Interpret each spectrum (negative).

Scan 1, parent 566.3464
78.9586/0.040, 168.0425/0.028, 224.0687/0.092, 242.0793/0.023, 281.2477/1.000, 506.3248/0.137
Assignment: LPC 18:1, C26H52NO7P, [M+HCOO]-; lysophosphatidylcholine by its class-specific fragments. RT = 456 s Energy setting: 35.
Assigned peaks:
  78.9586: O3P-
  224.0687: C7H15NO5P-
  281.2477: C18H33O2-

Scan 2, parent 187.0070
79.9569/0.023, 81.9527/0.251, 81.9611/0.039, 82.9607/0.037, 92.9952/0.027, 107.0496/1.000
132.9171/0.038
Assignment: Ion C7H7O4S-, likely [M-H]- of C7H8O4S; structure open. Class: Organic sulfuric acids and derivatives. Confidence 0.99. RT = 446 s Energy setting: 35.
Assigned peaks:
  107.0496: C7H7O- loss of SO3
Ranked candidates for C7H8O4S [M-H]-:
  p-Cresol sulfate, Cc1ccc(OS(=O)(=O)O)cc1 (0.18)
  o-cresol sulfate, Cc1ccccc1OS(=O)(=O)O (0.10)
  (3-methylphenyl) hydrogen sulfate, Cc1cccc(OS(=O)(=O)O)c1 (0.09)
  other (0.63)

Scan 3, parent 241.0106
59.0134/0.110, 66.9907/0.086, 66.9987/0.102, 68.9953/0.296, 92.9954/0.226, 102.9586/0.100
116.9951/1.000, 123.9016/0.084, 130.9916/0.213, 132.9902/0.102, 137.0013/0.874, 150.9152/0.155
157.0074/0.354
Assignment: The ion is C6H4F7O2-. Confidence 1.00. RT = 445 s Energy setting: 35.
Assigned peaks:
  59.0134: C2H3O2-
  66.9987: C4F-
  68.9953: CF3-
  92.9954: C3F3-
  116.9951: C5F3-
  132.9902: C2HF4O2-
  137.0013: C5HF4-
  157.0074: C5H2F5- loss of CH2F2O2

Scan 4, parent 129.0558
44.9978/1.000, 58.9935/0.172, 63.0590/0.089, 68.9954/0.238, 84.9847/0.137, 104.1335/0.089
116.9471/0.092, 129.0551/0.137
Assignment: The ion is C6H9O3-. Confidence 0.99. RT = 443 s Energy setting: 35.
Assigned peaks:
  44.9978: CHO2- loss of C5H8O
  129.0551: precursor

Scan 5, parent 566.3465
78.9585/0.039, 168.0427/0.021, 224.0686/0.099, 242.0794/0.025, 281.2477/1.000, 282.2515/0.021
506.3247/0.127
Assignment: Fragments are those of a lysophosphatidylcholine. Mass fits LPC 18:1, C26H52NO7P, as [M+HCOO]-. RT = 453 s Energy setting: 35.
Assigned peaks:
  224.0686: C7H15NO5P-
  281.2477: C18H33O2-

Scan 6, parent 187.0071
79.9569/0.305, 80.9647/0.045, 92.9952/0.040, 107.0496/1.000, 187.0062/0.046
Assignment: Ion C7H7O4S-, likely [M-H]- of C7H8O4S; structure open. Class: Organic sulfuric acids and derivatives. Confidence 1.00. RT = 453 s Energy setting: 35.
Assigned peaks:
  80.9647: HO3S-
  107.0496: C7H7O- loss of SO3
  187.0062: precursor
Ranked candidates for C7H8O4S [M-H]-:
  p-Cresol sulfate, Cc1ccc(OS(=O)(=O)O)cc1 (0.37)
  o-cresol sulfate, Cc1ccccc1OS(=O)(=O)O (0.05)
  other (0.58)

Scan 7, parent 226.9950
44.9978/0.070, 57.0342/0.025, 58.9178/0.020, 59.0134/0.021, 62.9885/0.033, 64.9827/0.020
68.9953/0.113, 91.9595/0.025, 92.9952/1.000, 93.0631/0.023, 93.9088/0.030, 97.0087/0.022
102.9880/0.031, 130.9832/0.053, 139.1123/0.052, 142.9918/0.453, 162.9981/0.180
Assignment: The ion is C5H2F7O2-. Confidence 0.99. RT = 449 s Energy setting: 35.
Assigned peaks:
  44.9978: CHO2-
  68.9953: CF3-
  92.9952: C3F3-
  142.9918: C4F5- loss of CH2F2O2
  162.9981: C4HF6- loss of CHFO2

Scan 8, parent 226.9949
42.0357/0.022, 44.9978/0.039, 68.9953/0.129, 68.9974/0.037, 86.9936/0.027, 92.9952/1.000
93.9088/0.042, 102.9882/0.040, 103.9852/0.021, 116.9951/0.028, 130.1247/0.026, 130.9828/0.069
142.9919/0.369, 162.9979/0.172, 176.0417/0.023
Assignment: The ion is C5H2F7O2-. Confidence 0.99. RT = 453 s Energy setting: 35.
Assigned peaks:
  68.9953: CF3-
  92.9952: C3F3-
  142.9919: C4F5- loss of CH2F2O2
  162.9979: C4HF6- loss of CHFO2

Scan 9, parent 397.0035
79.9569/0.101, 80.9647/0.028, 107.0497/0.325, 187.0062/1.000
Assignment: The ion is C14H14NaO8S2-. Another ion of the same compound would help confirm this. Confidence 0.97. RT = 444 s Energy setting: 35.
Assigned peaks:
  107.0497: C7H7O-
  187.0062: C7H7O4S-

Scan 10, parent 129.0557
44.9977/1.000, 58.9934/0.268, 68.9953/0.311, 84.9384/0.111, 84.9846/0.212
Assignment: The ion is C6H9O3-. Confidence 0.99. RT = 447 s Energy setting: 35.
Assigned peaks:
  44.9977: CHO2- loss of C5H8O

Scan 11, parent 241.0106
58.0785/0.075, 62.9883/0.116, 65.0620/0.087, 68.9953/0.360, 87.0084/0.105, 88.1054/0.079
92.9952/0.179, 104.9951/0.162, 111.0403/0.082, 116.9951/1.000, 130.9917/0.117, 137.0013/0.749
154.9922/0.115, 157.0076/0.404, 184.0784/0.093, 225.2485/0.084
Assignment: The ion is C6H4F7O2-. Confidence 1.00. RT = 448 s Energy setting: 35.
Assigned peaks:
  62.9883: CFO2-
  68.9953: CF3-
  92.9952: C3F3-
  104.9951: C4F3-
  116.9951: C5F3-
  137.0013: C5HF4-
  157.0076: C5H2F5- loss of CH2F2O2

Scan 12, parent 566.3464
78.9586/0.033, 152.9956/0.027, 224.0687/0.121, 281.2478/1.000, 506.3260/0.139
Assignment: Ion C27H53NO9P-, likely [M+HCOO]- of C26H52NO7P; structure open. Class: Glycerophospholipids. Confidence 0.98. RT = 446 s Energy setting: 35.
Assigned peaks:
  224.0687: C7H15NO5P-
  281.2478: C18H33O2-

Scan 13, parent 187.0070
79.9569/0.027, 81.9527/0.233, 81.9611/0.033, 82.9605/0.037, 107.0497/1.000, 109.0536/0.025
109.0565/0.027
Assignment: Ion C7H7O4S-, likely [M-H]- of C7H8O4S; structure open. Class: Organic sulfuric acids and derivatives. Confidence 1.00. RT = 440 s Energy setting: 35.
Assigned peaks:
  107.0497: C7H7O- loss of SO3
Ranked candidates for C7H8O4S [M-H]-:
  p-Cresol sulfate, Cc1ccc(OS(=O)(=O)O)cc1 (0.18)
  o-cresol sulfate, Cc1ccccc1OS(=O)(=O)O (0.10)
  (3-methylphenyl) hydrogen sulfate, Cc1cccc(OS(=O)(=O)O)c1 (0.09)
  other (0.63)

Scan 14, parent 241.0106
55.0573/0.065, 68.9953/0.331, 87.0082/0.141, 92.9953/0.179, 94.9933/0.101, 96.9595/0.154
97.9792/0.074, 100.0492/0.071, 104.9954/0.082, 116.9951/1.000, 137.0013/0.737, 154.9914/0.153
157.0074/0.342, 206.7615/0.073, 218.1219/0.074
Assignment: The ion is C6H4F7O2-. Confidence 1.00. RT = 455 s Energy setting: 35.
Assigned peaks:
  68.9953: CF3-
  92.9953: C3F3-
  104.9954: C4F3-
  116.9951: C5F3-
  137.0013: C5HF4-
  154.9914: C5F5- loss of CH4F2O2
  157.0074: C5H2F5- loss of CH2F2O2

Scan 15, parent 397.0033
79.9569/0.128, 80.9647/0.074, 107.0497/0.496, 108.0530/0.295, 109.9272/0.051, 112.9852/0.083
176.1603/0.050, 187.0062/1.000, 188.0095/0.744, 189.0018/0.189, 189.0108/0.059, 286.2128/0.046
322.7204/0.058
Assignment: The ion is C14H14NaO8S2-. Another ion of the same compound would help confirm this. Confidence 0.95. RT = 445 s Energy setting: 35.
Assigned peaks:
  80.9647: HO3S-
  107.0497: C7H7O-
  112.9852: C2H2NaO4-
  187.0062: C7H7O4S-

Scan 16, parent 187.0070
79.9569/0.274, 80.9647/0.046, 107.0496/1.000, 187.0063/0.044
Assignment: Ion C7H7O4S-, likely [M-H]- of C7H8O4S; structure open. Class: Organic sulfuric acids and derivatives. Confidence 1.00. RT = 449 s Energy setting: 35.
Assigned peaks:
  80.9647: HO3S-
  107.0496: C7H7O- loss of SO3
  187.0063: precursor
Ranked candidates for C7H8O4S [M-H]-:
  p-Cresol sulfate, Cc1ccc(OS(=O)(=O)O)cc1 (0.37)
  o-cresol sulfate, Cc1ccccc1OS(=O)(=O)O (0.05)
  other (0.58)

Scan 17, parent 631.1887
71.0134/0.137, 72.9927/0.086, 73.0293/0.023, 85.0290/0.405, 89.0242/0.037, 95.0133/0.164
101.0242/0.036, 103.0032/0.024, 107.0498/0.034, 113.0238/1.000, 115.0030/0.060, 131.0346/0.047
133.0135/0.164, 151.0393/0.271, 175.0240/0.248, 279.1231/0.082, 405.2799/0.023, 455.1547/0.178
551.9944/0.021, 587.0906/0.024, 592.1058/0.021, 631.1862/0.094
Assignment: Ion C27H35O17-, likely [M-H]- of C27H36O17; structure open. Confidence 0.80. RT = 456 s Energy setting: 35.
Assigned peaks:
  71.0134: C3H3O2-
  72.9927: C2HO3-
  85.0290: C4H5O2-
  95.0133: C5H3O2-
  113.0238: C5H5O3-
  115.0030: C4H3O4-
  131.0346: C5H7O4-
  133.0135: C4H5O5-
  151.0393: C8H7O3-
  175.0240: C6H7O6-
  279.1231: C15H19O5-
  455.1547: C21H27O11-
  631.1862: precursor

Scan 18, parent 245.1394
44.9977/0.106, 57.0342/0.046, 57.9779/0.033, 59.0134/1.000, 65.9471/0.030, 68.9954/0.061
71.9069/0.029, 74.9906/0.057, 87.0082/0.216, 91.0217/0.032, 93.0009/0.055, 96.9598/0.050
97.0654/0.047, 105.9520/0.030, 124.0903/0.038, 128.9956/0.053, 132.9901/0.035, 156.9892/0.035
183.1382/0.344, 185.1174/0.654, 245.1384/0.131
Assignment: The ion is C12H21O5-. Confidence 0.98. RT = 451 s Energy setting: 35.
Assigned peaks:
  44.9977: CHO2-
  57.0342: C3H5O-
  59.0134: C2H3O2-
  87.0082: C3H3O3-
  97.0654: C6H9O-
  183.1382: C11H19O2- loss of CH2O3
  185.1174: C10H17O3- loss of C2H4O2
  245.1384: precursor

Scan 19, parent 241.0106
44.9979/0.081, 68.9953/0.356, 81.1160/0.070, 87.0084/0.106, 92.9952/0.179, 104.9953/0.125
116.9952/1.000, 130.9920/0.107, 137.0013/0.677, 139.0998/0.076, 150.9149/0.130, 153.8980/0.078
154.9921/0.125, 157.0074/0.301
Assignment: The ion is C6H4F7O2-. Confidence 1.00. RT = 451 s Energy setting: 35.
Assigned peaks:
  44.9979: CHO2-
  68.9953: CF3-
  92.9952: C3F3-
  104.9953: C4F3-
  116.9952: C5F3-
  137.0013: C5HF4-
  157.0074: C5H2F5- loss of CH2F2O2

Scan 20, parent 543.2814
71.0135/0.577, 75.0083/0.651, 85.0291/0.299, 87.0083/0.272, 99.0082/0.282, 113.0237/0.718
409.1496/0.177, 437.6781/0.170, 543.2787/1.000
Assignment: Ion formula probably C27H43O11-. Confidence 0.78. RT = 452 s Energy setting: 35.
Assigned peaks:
  71.0135: C3H3O2-
  75.0083: C2H3O3-
  85.0291: C4H5O2-
  87.0083: C3H3O3-
  99.0082: C4H3O3-
  113.0237: C5H5O3-
  543.2787: precursor

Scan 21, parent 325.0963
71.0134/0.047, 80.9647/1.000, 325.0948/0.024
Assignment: Ion C12H21O8S-, likely [M-H]- of C12H22O8S; structure open. Class: Fatty Acyls. Confidence 1.00. RT = 442 s Energy setting: 35.
Assigned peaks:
  71.0134: C3H3O2-
  80.9647: HO3S-
  325.0948: precursor

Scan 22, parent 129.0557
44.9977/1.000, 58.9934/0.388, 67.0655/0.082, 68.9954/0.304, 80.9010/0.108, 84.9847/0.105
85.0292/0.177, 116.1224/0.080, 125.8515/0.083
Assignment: The ion is C6H9O3-. Confidence 0.99. RT = 453 s Energy setting: 35.
Assigned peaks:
  44.9977: CHO2- loss of C5H8O
  85.0292: C4H5O2- loss of C2H4O

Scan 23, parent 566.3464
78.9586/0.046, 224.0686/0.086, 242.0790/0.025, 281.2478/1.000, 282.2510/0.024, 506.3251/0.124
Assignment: Level 3: LPC 18:1 | C26H52NO7P | [M+HCOO]-. RT = 449 s Energy setting: 35.
Assigned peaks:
  78.9586: O3P-
  224.0686: C7H15NO5P-
  281.2478: C18H33O2-

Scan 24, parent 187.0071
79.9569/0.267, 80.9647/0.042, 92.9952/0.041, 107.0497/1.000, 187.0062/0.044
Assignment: Ion C7H7O4S-, likely [M-H]- of C7H8O4S; structure open. Confidence 1.00. RT = 456 s Energy setting: 35.
Assigned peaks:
  80.9647: HO3S-
  107.0497: C7H7O- loss of SO3
  187.0062: precursor
Ranked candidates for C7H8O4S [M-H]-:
  p-Cresol sulfate, Cc1ccc(OS(=O)(=O)O)cc1 (0.37)
  o-cresol sulfate, Cc1ccccc1OS(=O)(=O)O (0.05)
  other (0.58)

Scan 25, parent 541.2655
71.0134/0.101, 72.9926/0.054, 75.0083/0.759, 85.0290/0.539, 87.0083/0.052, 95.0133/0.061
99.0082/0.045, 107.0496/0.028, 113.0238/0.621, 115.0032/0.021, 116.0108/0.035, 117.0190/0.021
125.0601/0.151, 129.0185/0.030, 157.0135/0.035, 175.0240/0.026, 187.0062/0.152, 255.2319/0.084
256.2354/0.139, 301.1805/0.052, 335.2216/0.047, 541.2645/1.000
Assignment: Ion formula probably C27H41O11-. Confidence 0.69. RT = 444 s Energy setting: 35.
Assigned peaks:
  71.0134: C3H3O2-
  72.9926: C2HO3-
  75.0083: C2H3O3-
  85.0290: C4H5O2-
  87.0083: C3H3O3-
  95.0133: C5H3O2-
  99.0082: C4H3O3-
  113.0238: C5H5O3-
  125.0601: C7H9O2-
  157.0135: C6H5O5-
  255.2319: C16H31O2-
  335.2216: C20H31O4-
  541.2645: precursor
Ranked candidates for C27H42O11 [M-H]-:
  CC12CCC(O)CC1CCC1C2C(O)CC2(C)C1CCC2(O)C(=O)COC1OC(C(=O)O)C(O)C(O)C1O (0.34)
  Cortolone-3-glucuronide, CC12CC(OC3OC(C(=O)O)C(O)C(O)C3O)CCC1CCC1C2C(=O)CC2(C)C1CCC2(O)C(O)CO (0.20)
  CC12CCC(OC3OC(C(=O)O)C(O)C(O)C3O)CC1CCC1C2C(O)CC2(C)C1CCC2(O)C(=O)CO (0.05)
  other (0.41)

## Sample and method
Sample origin: Homo sapiens
Instrument: Thermo Orbitrap Fusion Lumos Tribrid
Run details: clinical group: leukemia, long-term responder to CD19 CAR T therapy; material: bone marrow serum; method: reversed-phase negative; time: day 28 after CAR T infusion; treatment: CD19 CAR T cell therapy; outcome: Long-term responders
Title: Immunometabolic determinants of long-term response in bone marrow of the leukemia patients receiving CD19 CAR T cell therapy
